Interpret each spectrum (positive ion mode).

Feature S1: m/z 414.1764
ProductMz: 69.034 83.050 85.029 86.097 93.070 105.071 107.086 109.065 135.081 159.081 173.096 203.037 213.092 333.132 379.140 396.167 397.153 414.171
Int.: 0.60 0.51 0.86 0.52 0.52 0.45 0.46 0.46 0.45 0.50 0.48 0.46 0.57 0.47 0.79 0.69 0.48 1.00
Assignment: Composition C19H28NO9+; not identified further. Eluted at 4.8 min.
Assigned peaks: 396.167 C19H26NO8+ (loss of H2O) | 379.140 C19H23O8+ (loss of H2O + NH3) | 213.092 C14H13O2+ | 173.096 C12H13O+ | 159.081 C11H11O+ | 135.081 C9H11O+ | 109.065 C7H9O+ | 107.086 C8H11+ | 105.071 C8H9+ | 93.070 C7H9+ | 85.029 C4H5O2+ | 83.050 C5H7O+ | 69.034 C4H5O+

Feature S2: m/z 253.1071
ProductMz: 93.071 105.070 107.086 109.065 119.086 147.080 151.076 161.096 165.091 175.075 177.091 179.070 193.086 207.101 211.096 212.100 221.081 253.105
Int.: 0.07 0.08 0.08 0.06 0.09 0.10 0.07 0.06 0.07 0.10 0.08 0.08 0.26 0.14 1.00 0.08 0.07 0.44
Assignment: Composition C13H17O5+; not identified further. Eluted at 5.3 min.
Assigned peaks: 253.105 C13H17O5+ precursor | 221.081 C12H13O4+ (loss of CH4O) | 211.096 C11H15O4+ (loss of C2H2O) | 179.070 C10H11O3+ (loss of C3H6O2) | 177.091 C11H13O2+ (loss of C2H4O3) | 175.075 C11H11O2+ (loss of C2H6O3) | 165.091 C10H13O2+ (loss of C3H4O3) | 161.096 C11H13O+ (loss of C2H4O4) | 151.076 C9H11O2+ | 147.080 C10H11O+ | 119.086 C9H11+ | 109.065 C7H9O+ | 107.086 C8H11+ | 105.070 C8H9+ | 93.071 C7H9+

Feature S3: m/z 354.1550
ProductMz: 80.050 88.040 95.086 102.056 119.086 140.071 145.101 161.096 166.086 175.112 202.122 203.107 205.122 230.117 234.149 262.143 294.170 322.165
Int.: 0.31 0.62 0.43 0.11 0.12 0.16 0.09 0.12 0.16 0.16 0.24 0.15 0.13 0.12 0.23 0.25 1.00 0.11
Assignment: Composition C17H24NO7+; not identified further. Eluted at 5.7 min.
Assigned peaks: 230.117 C14H16NO2+ | 205.122 C13H17O2+ | 203.107 C13H15O2+ | 202.122 C13H16NO+ | 175.112 C12H15O+ | 166.086 C9H12NO2+ | 161.096 C11H13O+ | 145.101 C11H13+ | 140.071 C7H10NO2+ | 119.086 C9H11+ | 102.056 C4H8NO2+ | 95.086 C7H11+ | 88.040 C3H6NO2+ | 80.050 C5H6N+

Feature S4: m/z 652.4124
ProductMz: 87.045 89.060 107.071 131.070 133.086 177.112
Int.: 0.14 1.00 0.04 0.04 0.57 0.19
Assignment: Tentative: HO-PEG14-OH (C28H58O15, [M+NH4]+), OCCOCCOCCOCCOCCOCCOCCOCCOCCOCCOCCOCCOCCOCCO, or a close isomer. Eluted at 4.6 min.
Assigned peaks: 177.112 C8H17O4+ | 131.070 C6H11O3+ | 89.060 C4H9O2+ | 87.045 C4H7O2+

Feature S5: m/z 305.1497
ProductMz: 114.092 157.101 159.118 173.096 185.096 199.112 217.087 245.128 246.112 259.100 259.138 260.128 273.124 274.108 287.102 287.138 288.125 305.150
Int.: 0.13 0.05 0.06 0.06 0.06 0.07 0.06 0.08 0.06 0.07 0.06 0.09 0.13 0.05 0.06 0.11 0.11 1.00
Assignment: Ion formula probably C16H21N2O4+. Eluted at 4.6 min.
Assigned peaks: 305.150 C16H21N2O4+ precursor | 288.125 C16H18NO4+ (loss of NH3) | 274.108 C15H16NO4+ (loss of CH5N) | 273.124 C15H17N2O3+ (loss of CH4O) | 260.128 C15H18NO3+ (loss of CH3NO) | 217.087 C13H13O3+ (loss of C3H8N2O) | 199.112 C14H15O+ | 185.096 C13H13O+ | 173.096 C12H13O+ | 159.118 C12H15+ | 157.101 C12H13+ | 114.092 C6H12NO+

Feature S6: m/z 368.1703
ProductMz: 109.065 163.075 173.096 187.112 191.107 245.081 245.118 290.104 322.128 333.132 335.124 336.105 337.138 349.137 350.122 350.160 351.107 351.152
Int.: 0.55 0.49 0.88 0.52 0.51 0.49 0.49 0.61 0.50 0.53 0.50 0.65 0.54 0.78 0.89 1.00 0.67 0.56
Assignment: Composition C18H26NO7+; not identified further. Eluted at 4.7 min.
Assigned peaks: 350.160 C18H24NO6+ (loss of H2O) | 322.128 C16H20NO6+ (loss of C2H6O) | 290.104 C15H16NO5+ (loss of C3H10O2) | 245.118 C15H17O3+ | 191.107 C12H15O2+ | 187.112 C13H15O+ | 173.096 C12H13O+ | 163.075 C10H11O2+ | 109.065 C7H9O+

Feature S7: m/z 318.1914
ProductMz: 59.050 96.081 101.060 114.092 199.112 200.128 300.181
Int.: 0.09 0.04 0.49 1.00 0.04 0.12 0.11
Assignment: Ion C15H28NO6+, likely [M+H]+ of C15H27NO6; structure open. Likely class: Fatty Acyls. Eluted at 5.6 min.
Assigned peaks: 300.181 C15H26NO5+ (loss of H2O) | 200.128 C10H18NO3+ | 199.112 C14H15O+ | 114.092 C6H12NO+ | 101.060 C5H9O2+ | 96.081 C6H10N+ | 59.050 C3H7O+

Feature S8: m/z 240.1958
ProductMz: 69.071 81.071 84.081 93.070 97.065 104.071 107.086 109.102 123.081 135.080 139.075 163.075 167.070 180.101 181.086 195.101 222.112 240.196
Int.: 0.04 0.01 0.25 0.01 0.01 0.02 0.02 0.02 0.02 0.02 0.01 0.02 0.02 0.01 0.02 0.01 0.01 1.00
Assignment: Composition C14H26NO2+; not identified further. Eluted at 5.1 min.
Assigned peaks: 240.196 C14H26NO2+ precursor | 139.075 C8H11O2+ | 109.102 C8H13+ | 107.086 C8H11+ | 104.071 C4H10NO2+ | 97.065 C6H9O+ | 93.070 C7H9+ | 84.081 C5H10N+ | 81.071 C6H9+ | 69.071 C5H9+

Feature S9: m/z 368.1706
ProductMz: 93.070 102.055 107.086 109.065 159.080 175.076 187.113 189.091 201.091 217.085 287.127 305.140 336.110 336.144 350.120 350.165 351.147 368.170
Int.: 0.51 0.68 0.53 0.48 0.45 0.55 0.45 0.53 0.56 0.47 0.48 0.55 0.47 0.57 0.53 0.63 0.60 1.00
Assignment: Composition C18H26NO7+; not identified further. Eluted at 5.3 min.
Assigned peaks: 368.170 C18H26NO7+ precursor | 305.140 C17H21O5+ (loss of CH5NO2) | 189.091 C12H13O2+ | 187.113 C13H15O+ | 175.076 C11H11O2+ | 159.080 C11H11O+ | 109.065 C7H9O+ | 107.086 C8H11+ | 93.070 C7H9+

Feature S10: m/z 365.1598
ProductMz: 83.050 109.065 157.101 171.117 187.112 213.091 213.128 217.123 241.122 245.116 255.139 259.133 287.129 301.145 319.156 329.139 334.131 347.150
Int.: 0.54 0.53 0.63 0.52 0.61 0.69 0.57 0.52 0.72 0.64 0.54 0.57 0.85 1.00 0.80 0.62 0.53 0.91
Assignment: Ion C19H25O7+, likely [M+H]+ of C19H24O7; structure open. Eluted at 5.8 min.
Assigned peaks: 347.150 C19H23O6+ (loss of H2O) | 329.139 C19H21O5+ (loss of 2 H2O) | 319.156 C18H23O5+ (loss of CH2O2) | 301.145 C18H21O4+ (loss of CH2O2 + H2O) | 287.129 C17H19O4+ (loss of C2H6O3) | 259.133 C16H19O3+ | 255.139 C17H19O2+ | 241.122 C16H17O2+ | 217.123 C14H17O2+ | 213.128 C15H17O+ | 213.091 C14H13O2+ | 187.112 C13H15O+ | 171.117 C13H15+ | 157.101 C12H13+ | 109.065 C7H9O+ | 83.050 C5H7O+

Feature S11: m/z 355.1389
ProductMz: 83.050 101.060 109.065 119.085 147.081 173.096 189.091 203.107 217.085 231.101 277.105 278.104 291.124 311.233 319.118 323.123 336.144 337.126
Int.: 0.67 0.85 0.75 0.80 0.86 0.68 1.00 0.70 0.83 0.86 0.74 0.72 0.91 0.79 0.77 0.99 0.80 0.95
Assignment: Ion C17H23O8+, likely [M+H]+ of C17H22O8; structure open. Eluted at 5.0 min.
Assigned peaks: 319.118 C17H19O6+ (loss of 2 H2O) | 291.124 C16H19O5+ (loss of CH2O2 + H2O) | 203.107 C13H15O2+ | 189.091 C12H13O2+ | 173.096 C12H13O+ | 147.081 C10H11O+ | 119.085 C9H11+ | 109.065 C7H9O+ | 101.060 C5H9O2+ | 83.050 C5H7O+

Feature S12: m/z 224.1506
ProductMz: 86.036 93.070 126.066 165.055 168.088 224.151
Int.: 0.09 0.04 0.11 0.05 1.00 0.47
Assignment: Ion C10H18N5O+, likely [M+H]+ of C10H17N5O; structure open. Likely class: Triazines. Eluted at 4.9 min.
Assigned peaks: 224.151 C10H18N5O+ precursor | 168.088 C6H10N5O+ (loss of C4H8) | 126.066 C5H8N3O+ (loss of C5H10N2) | 93.070 C7H9+
Candidates for C10H17N5O [M+H]+, with the chance of each: 49% CC(C)(C)Nc1nc(NC2CC2)nc(=O)[nH]1 | 4% C=CCOc1nc(N)nc(NC(C)(C)C)n1 (in silico) | 47% not listed

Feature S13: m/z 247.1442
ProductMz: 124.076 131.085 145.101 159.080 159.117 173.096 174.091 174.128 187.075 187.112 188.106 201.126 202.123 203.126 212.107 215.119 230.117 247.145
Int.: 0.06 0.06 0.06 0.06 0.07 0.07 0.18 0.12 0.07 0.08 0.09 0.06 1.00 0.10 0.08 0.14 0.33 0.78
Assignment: Composition C14H19N2O2+; not identified further. Eluted at 5.1 min.
Assigned peaks: 247.145 C14H19N2O2+ precursor | 215.119 C13H15N2O+ (loss of CH4O) | 212.107 C14H14NO+ (loss of H2O + NH3) | 202.123 C13H16NO+ (loss of CH3NO) | 187.112 C13H15O+ (loss of CH4N2O) | 187.075 C12H11O2+ (loss of C2H8N2) | 174.128 C12H16N+ (loss of C2H3NO2) | 174.091 C11H12NO+ (loss of C3H7NO) | 173.096 C12H13O+ (loss of C2H6N2O) | 159.117 C12H15+ (loss of C2H4N2O2) | 159.080 C11H11O+ (loss of C3H8N2O) | 145.101 C11H13+ | 131.085 C10H11+ | 124.076 C7H10NO+

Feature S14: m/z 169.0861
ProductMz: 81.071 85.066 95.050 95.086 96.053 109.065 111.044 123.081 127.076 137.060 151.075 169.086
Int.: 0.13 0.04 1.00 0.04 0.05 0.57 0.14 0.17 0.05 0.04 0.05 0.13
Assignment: Composition C9H13O3+; not identified further. Eluted at 5.6 min.
Assigned peaks: 169.086 C9H13O3+ precursor | 151.075 C9H11O2+ (loss of H2O) | 137.060 C8H9O2+ (loss of CH4O) | 127.076 C7H11O2+ (loss of C2H2O) | 111.044 C6H7O2+ (loss of C3H6O) | 109.065 C7H9O+ (loss of C2H4O2) | 95.086 C7H11+ (loss of C2H2O3) | 95.050 C6H7O+ (loss of C3H6O2) | 85.066 C5H9O+ (loss of C4H4O2) | 81.071 C6H9+ (loss of C3H4O3)

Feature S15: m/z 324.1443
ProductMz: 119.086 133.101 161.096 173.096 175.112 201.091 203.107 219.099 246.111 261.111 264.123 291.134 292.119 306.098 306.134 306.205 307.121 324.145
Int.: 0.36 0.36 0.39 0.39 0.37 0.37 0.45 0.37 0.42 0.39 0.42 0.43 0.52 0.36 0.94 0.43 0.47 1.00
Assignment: Composition C16H22NO6+; not identified further. Eluted at 5.1 min.
Assigned peaks: 324.145 C16H22NO6+ precursor | 306.134 C16H20NO5+ (loss of H2O) | 292.119 C15H18NO5+ (loss of CH4O) | 203.107 C13H15O2+ | 201.091 C13H13O2+ | 175.112 C12H15O+ | 173.096 C12H13O+ | 161.096 C11H13O+ | 119.086 C9H11+

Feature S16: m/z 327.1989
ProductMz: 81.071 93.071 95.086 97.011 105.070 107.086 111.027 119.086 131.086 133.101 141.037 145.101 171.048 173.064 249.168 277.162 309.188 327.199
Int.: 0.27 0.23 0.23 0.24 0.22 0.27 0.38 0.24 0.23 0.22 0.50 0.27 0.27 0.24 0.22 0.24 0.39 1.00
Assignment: Composition C18H31O3S+; not identified further. Eluted at 5.4 min.
Assigned peaks: 327.199 C18H31O3S+ precursor | 309.188 C18H29O2S+ (loss of H2O) | 249.168 C16H25S+ (loss of C2H6O3) | 173.064 C8H13O2S+ | 171.048 C8H11O2S+ | 145.101 C11H13+ | 141.037 C7H9OS+ | 131.086 C10H11+ | 119.086 C9H11+ | 111.027 C6H7S+ | 107.086 C8H11+ | 105.070 C8H9+ | 97.011 C5H5S+ | 95.086 C7H11+ | 93.071 C7H9+ | 81.071 C6H9+

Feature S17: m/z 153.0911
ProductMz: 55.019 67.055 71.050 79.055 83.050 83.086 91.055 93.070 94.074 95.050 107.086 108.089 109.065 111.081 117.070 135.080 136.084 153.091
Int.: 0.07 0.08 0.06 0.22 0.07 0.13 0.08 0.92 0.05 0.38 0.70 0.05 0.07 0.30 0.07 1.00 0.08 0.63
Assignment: Composition C9H13O2+; not identified further. Eluted at 5.5 min.
Assigned peaks: 153.091 C9H13O2+ precursor | 135.080 C9H11O+ (loss of H2O) | 117.070 C9H9+ (loss of 2 H2O) | 111.081 C7H11O+ (loss of C2H2O) | 109.065 C7H9O+ (loss of C2H4O) | 107.086 C8H11+ (loss of CH2O2) | 95.050 C6H7O+ (loss of C3H6O) | 93.070 C7H9+ (loss of C2H4O2) | 91.055 C7H7+ (loss of C2H6O2) | 83.086 C6H11+ (loss of C3H2O2) | 83.050 C5H7O+ (loss of C4H6O) | 79.055 C6H7+ (loss of C3H6O2) | 71.050 C4H7O+ (loss of C5H6O) | 67.055 C5H7+ (loss of C4H6O2) | 55.019 C3H3O+ (loss of C6H10O)

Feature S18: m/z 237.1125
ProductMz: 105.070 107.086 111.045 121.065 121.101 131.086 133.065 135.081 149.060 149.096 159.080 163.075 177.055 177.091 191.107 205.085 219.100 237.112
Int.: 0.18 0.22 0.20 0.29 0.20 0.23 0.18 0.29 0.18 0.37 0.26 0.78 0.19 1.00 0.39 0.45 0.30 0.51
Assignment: Composition C13H17O4+; not identified further. Eluted at 5.8 min.
Assigned peaks: 237.112 C13H17O4+ precursor | 191.107 C12H15O2+ (loss of CH2O2) | 177.091 C11H13O2+ (loss of C2H4O2) | 177.055 C10H9O3+ (loss of C3H8O) | 163.075 C10H11O2+ (loss of C3H6O2) | 159.080 C11H11O+ (loss of C2H6O3) | 149.096 C10H13O+ (loss of C3H4O3) | 149.060 C9H9O2+ (loss of C4H8O2) | 135.081 C9H11O+ | 133.065 C9H9O+ | 131.086 C10H11+ | 121.065 C8H9O+ | 111.045 C6H7O2+ | 107.086 C8H11+ | 105.070 C8H9+

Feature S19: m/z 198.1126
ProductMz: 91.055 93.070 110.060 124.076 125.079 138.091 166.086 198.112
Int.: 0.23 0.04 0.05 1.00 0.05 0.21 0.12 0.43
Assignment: Composition C10H16NO3+; not identified further. Eluted at 5.6 min.
Assigned peaks: 198.112 C10H16NO3+ precursor | 166.086 C9H12NO2+ (loss of CH4O) | 138.091 C8H12NO+ (loss of C2H4O2) | 124.076 C7H10NO+ (loss of C3H6O2) | 110.060 C6H8NO+ (loss of C4H8O2) | 93.070 C7H9+ | 91.055 C7H7+

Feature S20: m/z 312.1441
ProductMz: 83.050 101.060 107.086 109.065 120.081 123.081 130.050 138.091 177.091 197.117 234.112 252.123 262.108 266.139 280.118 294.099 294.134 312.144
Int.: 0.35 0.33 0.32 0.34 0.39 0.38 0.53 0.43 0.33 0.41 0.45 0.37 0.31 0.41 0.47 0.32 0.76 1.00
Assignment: Ion C15H22NO6+, likely [M+H]+ of C15H21NO6; structure open. Eluted at 4.9 min.
Assigned peaks: 312.144 C15H22NO6+ precursor | 294.134 C15H20NO5+ (loss of H2O) | 280.118 C14H18NO5+ (loss of CH4O) | 266.139 C14H20NO4+ (loss of CH2O2) | 262.108 C14H16NO4+ (loss of CH6O2) | 252.123 C13H18NO4+ (loss of C2H4O2) | 234.112 C13H16NO3+ (loss of C2H6O3) | 197.117 C11H17O3+ | 138.091 C8H12NO+ | 130.050 C5H8NO3+ | 120.081 C8H10N+ | 109.065 C7H9O+ | 107.086 C8H11+ | 101.060 C5H9O2+ | 83.050 C5H7O+

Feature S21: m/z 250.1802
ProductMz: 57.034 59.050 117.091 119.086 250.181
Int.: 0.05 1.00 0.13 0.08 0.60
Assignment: Composition C15H24NO2+; not identified further. Eluted at 4.9 min.
Assigned peaks: 250.181 C15H24NO2+ precursor | 119.086 C9H11+ | 117.091 C6H13O2+ | 59.050 C3H7O+ | 57.034 C3H5O+

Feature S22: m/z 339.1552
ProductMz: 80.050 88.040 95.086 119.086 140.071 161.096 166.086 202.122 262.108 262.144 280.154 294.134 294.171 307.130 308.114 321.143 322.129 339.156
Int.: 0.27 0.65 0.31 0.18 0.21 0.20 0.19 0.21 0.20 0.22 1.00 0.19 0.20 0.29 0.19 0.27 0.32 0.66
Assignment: Ion formula probably C16H23N2O6+. Eluted at 4.6 min.
Assigned peaks: 339.156 C16H23N2O6+ precursor | 322.129 C16H20NO6+ (loss of NH3) | 308.114 C15H18NO6+ (loss of CH5N) | 307.130 C15H19N2O5+ (loss of CH4O) | 294.134 C15H20NO5+ (loss of CH3NO) | 280.154 C15H22NO4+ (loss of CHNO2) | 262.108 C14H16NO4+ (loss of C2H7NO2) | 166.086 C9H12NO2+ | 161.096 C11H13O+ | 140.071 C7H10NO2+ | 119.086 C9H11+ | 95.086 C7H11+ | 88.040 C3H6NO2+ | 80.050 C5H6N+

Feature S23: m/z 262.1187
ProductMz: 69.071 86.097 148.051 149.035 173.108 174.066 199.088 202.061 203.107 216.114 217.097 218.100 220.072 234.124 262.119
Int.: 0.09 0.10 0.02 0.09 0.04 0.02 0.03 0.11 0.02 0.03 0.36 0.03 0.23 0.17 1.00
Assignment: Putatively Imazapyr (C13H15N3O3, [M+H]+): CC(C)C1(C)N=C(c2ncccc2C(=O)O)NC1=O. Eluted at 5.2 min.
Assigned peaks: 262.119 C13H16N3O3+ precursor | 234.124 C12H16N3O2+ (loss of CO) | 220.072 C10H10N3O3+ (loss of C3H6) | 217.097 C12H13N2O2+ (loss of CH3NO) | 216.114 C12H14N3O+ (loss of CH2O2) | 202.061 C10H8N3O2+ (loss of C3H8O) | 199.088 C12H11N2O+ (loss of CH5NO2) | 174.066 C9H8N3O+ (loss of C4H8O2) | 173.108 C11H13N2+ (loss of C2H3NO3) | 149.035 C7H5N2O2+ | 148.051 C7H6N3O+ | 86.097 C5H12N+ | 69.071 C5H9+

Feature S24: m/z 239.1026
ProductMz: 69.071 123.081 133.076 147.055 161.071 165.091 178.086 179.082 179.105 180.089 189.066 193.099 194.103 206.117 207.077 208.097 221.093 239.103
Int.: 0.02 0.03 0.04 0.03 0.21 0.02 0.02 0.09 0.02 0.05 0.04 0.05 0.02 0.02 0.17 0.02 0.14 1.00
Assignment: Composition C11H15N2O4+; not identified further. Eluted at 4.9 min.
Assigned peaks: 239.103 C11H15N2O4+ precursor | 221.093 C11H13N2O3+ (loss of H2O) | 207.077 C10H11N2O3+ (loss of CH4O) | 189.066 C10H9N2O2+ (loss of CH6O2) | 179.082 C9H11N2O2+ (loss of C2H4O2) | 178.086 C10H12NO2+ (loss of CH3NO2) | 165.091 C10H13O2+ (loss of CH2N2O2) | 161.071 C9H9N2O+ (loss of C2H6O3) | 147.055 C8H7N2O+ (loss of C3H8O3) | 133.076 C8H9N2+ | 69.071 C5H9+

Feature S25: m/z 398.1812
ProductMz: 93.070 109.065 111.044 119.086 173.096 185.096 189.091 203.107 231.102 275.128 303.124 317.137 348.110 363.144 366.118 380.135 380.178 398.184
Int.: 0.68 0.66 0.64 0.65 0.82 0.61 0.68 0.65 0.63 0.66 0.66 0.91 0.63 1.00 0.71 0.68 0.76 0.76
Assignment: Composition C19H28NO8+; not identified further. Eluted at 5.4 min.
Assigned peaks: 398.184 C19H28NO8+ precursor | 363.144 C19H23O7+ (loss of H2O + NH3) | 303.124 C17H19O5+ (loss of C2H9NO3) | 275.128 C16H19O4+ | 231.102 C14H15O3+ | 203.107 C13H15O2+ | 189.091 C12H13O2+ | 185.096 C13H13O+ | 173.096 C12H13O+ | 119.086 C9H11+ | 111.044 C6H7O2+ | 109.065 C7H9O+ | 93.070 C7H9+

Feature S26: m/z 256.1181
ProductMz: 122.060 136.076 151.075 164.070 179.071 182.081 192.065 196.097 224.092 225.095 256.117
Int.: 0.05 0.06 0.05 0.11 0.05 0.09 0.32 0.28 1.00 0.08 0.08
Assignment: Ion C12H18NO5+, likely [M+H]+ of C12H17NO5; structure open. Eluted at 5.3 min.
Assigned peaks: 256.117 C12H18NO5+ precursor | 224.092 C11H14NO4+ (loss of CH4O) | 196.097 C10H14NO3+ (loss of C2H4O2) | 192.065 C10H10NO3+ (loss of C2H8O2) | 182.081 C9H12NO3+ (loss of C3H6O2) | 179.071 C10H11O3+ (loss of C2H7NO2) | 164.070 C9H10NO2+ (loss of C3H8O3) | 151.075 C9H11O2+ | 136.076 C8H10NO+ | 122.060 C7H8NO+
Candidates for C12H17NO5 [M+H]+, with the chance of each: 8% COC(=O)CCC1(C)C=C(CC(=O)OC)NC1=O | 6% COC(=O)C=C1CNC(=O)C1(C)CCC(=O)OC | 4% COC(=O)CCC1C(=O)NC2(C)OC(=O)CC12C | 82% not listed

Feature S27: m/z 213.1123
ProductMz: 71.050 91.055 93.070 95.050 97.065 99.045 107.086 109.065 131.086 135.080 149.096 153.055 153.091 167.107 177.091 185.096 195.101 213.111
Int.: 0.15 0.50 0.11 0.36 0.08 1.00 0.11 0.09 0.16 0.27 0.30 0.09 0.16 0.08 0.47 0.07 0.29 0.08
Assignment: Ion C11H17O4+, likely [M+H]+ of C11H16O4; structure open. Eluted at 5.3 min.
Assigned peaks: 213.111 C11H17O4+ precursor | 195.101 C11H15O3+ (loss of H2O) | 177.091 C11H13O2+ (loss of 2 H2O) | 167.107 C10H15O2+ (loss of CH2O2) | 153.091 C9H13O2+ (loss of C2H4O2) | 153.055 C8H9O3+ (loss of C3H8O) | 149.096 C10H13O+ (loss of CH2O2 + H2O) | 135.080 C9H11O+ (loss of C2H6O3) | 131.086 C10H11+ (loss of CH6O4) | 109.065 C7H9O+ | 107.086 C8H11+ | 99.045 C5H7O2+ | 97.065 C6H9O+ | 95.050 C6H7O+ | 93.070 C7H9+ | 91.055 C7H7+ | 71.050 C4H7O+
Candidates for C11H16O4 [M+H]+, with the chance of each: 14% 1-(2-methyl-5-oxooxolan-2-yl)hexane-2,5-dione, CC(=O)CCC(=O)CC1(C)CCC(=O)O1 | 4% 4-[(2-methyl-5-oxooxolan-2-yl)methyl]pent-4-enoic acid, C=C(CCC(=O)O)CC1(C)CCC(=O)O1 | 82% not listed

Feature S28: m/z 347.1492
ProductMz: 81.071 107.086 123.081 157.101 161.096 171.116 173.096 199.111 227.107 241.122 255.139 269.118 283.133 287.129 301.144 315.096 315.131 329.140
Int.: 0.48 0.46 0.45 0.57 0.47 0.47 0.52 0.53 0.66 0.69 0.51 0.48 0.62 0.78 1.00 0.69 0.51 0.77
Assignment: Unknown. Eluted at 5.7 min.

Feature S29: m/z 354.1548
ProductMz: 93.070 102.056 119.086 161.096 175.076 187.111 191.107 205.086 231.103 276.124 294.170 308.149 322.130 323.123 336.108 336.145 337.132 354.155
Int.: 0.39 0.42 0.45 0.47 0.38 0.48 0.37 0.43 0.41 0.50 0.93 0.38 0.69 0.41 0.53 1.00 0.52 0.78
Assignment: Composition C17H24NO7+; not identified further. Eluted at 4.8 min.
Assigned peaks: 354.155 C17H24NO7+ precursor | 336.145 C17H22NO6+ (loss of H2O) | 322.130 C16H20NO6+ (loss of CH4O) | 276.124 C15H18NO4+ (loss of C2H6O3) | 231.103 C14H15O3+ | 205.086 C12H13O3+ | 191.107 C12H15O2+ | 175.076 C11H11O2+ | 161.096 C11H13O+ | 119.086 C9H11+ | 102.056 C4H8NO2+ | 93.070 C7H9+

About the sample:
Source given for the study: environmental samples
Study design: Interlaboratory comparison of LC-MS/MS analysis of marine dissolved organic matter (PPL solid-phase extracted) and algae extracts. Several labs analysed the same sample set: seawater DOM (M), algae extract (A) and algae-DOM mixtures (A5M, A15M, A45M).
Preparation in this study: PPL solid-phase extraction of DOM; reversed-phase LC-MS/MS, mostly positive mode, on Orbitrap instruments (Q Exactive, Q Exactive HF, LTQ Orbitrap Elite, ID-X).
Sample metadata: extract: PPL solid-phase extraction; material: marine dissolved organic matter, PPL extract; method: laboratory 12
Study: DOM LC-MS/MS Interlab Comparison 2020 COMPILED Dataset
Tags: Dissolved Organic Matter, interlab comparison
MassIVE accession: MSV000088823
